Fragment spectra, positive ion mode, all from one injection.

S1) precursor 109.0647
- big peaks (> 25 %): 53.0391 [C4H5+ (loss of C3H4O)], 67.0546 [C5H7+ (loss of C2H2O)], 79.0543 [C6H7+ (loss of CH2O)], 81.0336 [C5H5O+ (loss of C2H4)], 81.0700 [C6H9+ (loss of CO)], 87.0041, 109.0648 [C7H9O+ precursor]
- mid-size peaks (5–25 %): 72.9374, 91.0539 [C7H7+ (loss of H2O)], 96.0091
Call: Likely formula C7H8O ([M+H]+, ion C7H9O+). (p = 0.97). Elutes at 1.9 min.
Chance of each structure for C7H8O [M+H]+: 2-Allylfuran, C=CCc1ccco1, p=0.06 | 3-prop-2-enylfuran, C=CCc1ccoc1, p=0.04 | something else, p=0.90

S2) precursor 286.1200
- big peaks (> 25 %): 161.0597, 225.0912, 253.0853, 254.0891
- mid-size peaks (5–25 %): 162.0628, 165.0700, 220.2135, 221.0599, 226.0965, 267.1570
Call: Not annotated. Elutes at 1.9 min.

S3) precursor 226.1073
- big peaks (> 25 %): 112.0392 [C5H6NO2+ (loss of C6H10O2)], 226.1072 [C11H16NO4+ precursor]
- mid-size peaks (5–25 %): 55.0548 [C4H7+ (loss of C7H9NO4)], 70.0654 [C4H8N+ (loss of C7H8O4)], 101.0600 [C5H9O2+ (loss of C6H7NO2)], 112.0867, 125.1073, 126.0548 [C6H8NO2+ (loss of C5H8O2)], 167.0701 [C9H11O3+ (loss of C2H5NO)]
- small peaks (≤ 5 %): 69.0701 [C5H9+ (loss of C6H7NO4)]
Call: Tentative composition C11H16NO4+. (p = 0.87). Elutes at 2.0 min.

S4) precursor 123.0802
- big peaks (> 25 %): 95.0854 [C7H11+ (loss of CO)], 123.0803 [C8H11O+ precursor]
- mid-size peaks (5–25 %): 67.0545 [C5H7+ (loss of C3H4O)], 79.0544 [C6H7+ (loss of C2H4O)], 81.0700 [C6H9+ (loss of C2H2O)], 93.0698 [C7H9+ (loss of CH2O)], 95.0491 [C6H7O+ (loss of C2H4)], 105.0698 [C8H9+ (loss of H2O)]
- small peaks (≤ 5 %): 55.0183 [C3H3O+ (loss of C5H8)], 55.0547 [C4H7+ (loss of C4H4O)]
Call: Ion formula C8H11O+; adduct and structure open. (p = 1.00). Elutes at 2.1 min.

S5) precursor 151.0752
- big peaks (> 25 %): 105.0698 [C8H9+ (loss of CH2O2)], 123.0803 [C8H11O+ (loss of CO)], 151.0752 [C9H11O2+ precursor]
- mid-size peaks (5–25 %): 67.0545 [C5H7+ (loss of C4H4O2)], 79.0544 [C6H7+ (loss of C3H4O2)], 81.0700 [C6H9+ (loss of C3H2O2)], 95.0491 [C6H7O+ (loss of C3H4O)], 95.0855 [C7H11+ (loss of C2O2)], 109.0648 [C7H9O+ (loss of C2H2O)], 133.0647 [C9H9O+ (loss of H2O)]
Call: Ion formula C9H11O2+; adduct and structure open. May be an in-source fragment. (p = 1.00). Elutes at 2.1 min.

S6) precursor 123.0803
- big peaks (> 25 %): 95.0855 [C7H11+ (loss of CO)], 123.0804 [C8H11O+ precursor]
- mid-size peaks (5–25 %): 67.0546 [C5H7+ (loss of C3H4O)], 79.0544 [C6H7+ (loss of C2H4O)], 81.0700 [C6H9+ (loss of C2H2O)], 93.0699 [C7H9+ (loss of CH2O)], 95.0491 [C6H7O+ (loss of C2H4)]
- small peaks (≤ 5 %): 55.0547 [C4H7+ (loss of C4H4O)], 72.9374, 105.0699 [C8H9+ (loss of H2O)]
Call: Ion formula C8H11O+; adduct and structure open. (p = 1.00). Elutes at 3.2 min.

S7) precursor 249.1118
- big peaks (> 25 %): 159.0805 [C11H11O+ (loss of C3H6O3)], 249.1120 [C14H17O4+ precursor]
- mid-size peaks (5–25 %): 129.0698 [C10H9+ (loss of C4H8O4)], 131.0855 [C10H11+ (loss of C4H6O4)], 161.0963 [C11H13O+ (loss of C3H4O3)], 163.1121 [C11H15O+ (loss of C3H2O3)], 187.0753 [C12H11O2+ (loss of C2H6O2)], 189.0910 [C12H13O2+ (loss of C2H4O2)], 204.0781 [C12H12O3+•], 231.1016 [C14H15O3+ (loss of H2O)]
Call: Ion formula C14H17O4+; adduct and structure open. (p = 1.00). Elutes at 3.4 min.

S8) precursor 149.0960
- big peaks (> 25 %): 93.0698 [C7H9+ (loss of C3H4O)], 105.0334 [C7H5O+ (loss of C3H8)], 107.0854 [C8H11+ (loss of C2H2O)], 149.0961 [C10H13O+ precursor]
- mid-size peaks (5–25 %): 79.0543 [C6H7+ (loss of C4H6O)], 91.0542 [C7H7+ (loss of C3H6O)], 105.0699 [C8H9+ (loss of C2H4O)], 121.0647 [C8H9O+ (loss of C2H4)], 121.1010 [C9H13+ (loss of CO)], 131.0855 [C10H11+ (loss of H2O)]
Call: Ion formula C10H13O+; adduct and structure open. (p = 1.00). Elutes at 3.6 min.

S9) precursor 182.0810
- big peaks (> 25 %): 136.0756 [C8H10NO+ (loss of CH2O2)], 164.0705 [C9H10NO2+ (loss of H2O)]
Call: Likely formula C9H11NO3 ([M+H]+, ion C9H12NO3+). (p = 0.87). Elutes at 3.6 min.

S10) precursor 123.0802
- big peaks (> 25 %): 81.0700 [C6H9+ (loss of C2H2O)], 95.0855 [C7H11+ (loss of CO)], 123.0803 [C8H11O+ precursor]
- mid-size peaks (5–25 %): 67.0546 [C5H7+ (loss of C3H4O)], 72.9374, 79.0544 [C6H7+ (loss of C2H4O)], 93.0698 [C7H9+ (loss of CH2O)], 95.0491 [C6H7O+ (loss of C2H4)]
- small peaks (≤ 5 %): 55.0547 [C4H7+ (loss of C4H4O)], 105.0699 [C8H9+ (loss of H2O)]
Call: Ion formula C8H11O+; adduct and structure open. (p = 1.00). Elutes at 3.7 min.

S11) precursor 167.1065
- big peaks (> 25 %): 79.0544 [C6H7+ (loss of C4H8O2)], 81.0699 [C6H9+ (loss of C4H6O2)], 84.9598, 93.0698 [C7H9+ (loss of C3H6O2)], 107.0854 [C8H11+ (loss of C2H4O2)], 109.0647 [C7H9O+ (loss of C3H6O)], 121.1011 [C9H13+ (loss of CH2O2)], 123.0441 [C7H7O2+ (loss of C3H8)], 149.0963 [C10H13O+ (loss of H2O)], 167.1065 [C10H15O2+ precursor]
Call: Ion formula C10H15O2+; adduct and structure open. (p = 1.00). Elutes at 3.7 min.

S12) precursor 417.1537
- big peaks (> 25 %): 83.0856 [C6H11+], 167.0703 [C9H11O3+], 181.0496 [C9H9O4+], 191.0702 [C11H11O3+]
- mid-size peaks (5–25 %): 55.0547 [C4H7+], 107.0855 [C8H11+], 125.0960 [C8H13O+], 163.0753 [C10H11O2+], 173.0594 [C11H9O2+], 292.1175
Call: Ion formula C22H25O8+; adduct and structure open. (p = 0.97). Elutes at 4.0 min.

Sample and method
Organism: Homo sapiens
Acquired on: Q Exactive
Sample metadata: extract: ethanol-water (9:1); treatment: sleep restriction/sleep loss; time: visit 2; material: stool; method: C18 reverse phase, positive mode, Q Exactive
Data set: ONR Primary - Stool
